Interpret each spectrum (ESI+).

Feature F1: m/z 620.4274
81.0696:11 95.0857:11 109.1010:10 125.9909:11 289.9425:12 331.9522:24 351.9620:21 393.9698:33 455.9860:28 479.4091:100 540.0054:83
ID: Lipid: PE 27:1 (C32H62NO8P, [M+H]+). Retention time: 18.3 min.
Fragment ions: m/z 81.0696 C6H9+; m/z 95.0857 C7H11+; m/z 109.1010 C8H13+; m/z 479.4091 C30H55O4+

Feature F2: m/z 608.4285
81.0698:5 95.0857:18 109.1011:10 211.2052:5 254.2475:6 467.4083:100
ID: PE 26:0, C31H62NO8P, [M+H]+; phosphatidylethanolamine by its class-specific fragments. Retention time: 18.7 min.
Fragment ions: m/z 81.0698 C6H9+; m/z 95.0857 C7H11+; m/z 109.1011 C8H13+; m/z 211.2052 C14H27O+; m/z 254.2475 C16H32NO+; m/z 467.4083 C29H55O4+

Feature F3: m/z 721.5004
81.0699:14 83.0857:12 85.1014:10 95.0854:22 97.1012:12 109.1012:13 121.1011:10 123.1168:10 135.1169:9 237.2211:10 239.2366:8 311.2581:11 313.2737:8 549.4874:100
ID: Ion C38H74O10P+, likely [M+H]+ of C38H73O10P; structure open. Class: Glycerophospholipids. Estimated probability 0.96. Retention time: 18.7 min.
Fragment ions: m/z 81.0699 C6H9+; m/z 83.0857 C6H11+; m/z 85.1014 C6H13+; m/z 95.0854 C7H11+; m/z 97.1012 C7H13+; m/z 109.1012 C8H13+; m/z 121.1011 C9H13+; m/z 123.1168 C9H15+; m/z 135.1169 C10H15+; m/z 237.2211 C16H29O+; m/z 239.2366 C16H31O+; m/z 311.2581 C19H35O3+; m/z 313.2737 C19H37O3+; m/z 549.4874 C35H65O4+

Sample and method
Species: Pseudoalteromonas
Instrument: impact II
Sample: strain: Cnat-2-18; medium: agar; extract: Lyophilized
Title: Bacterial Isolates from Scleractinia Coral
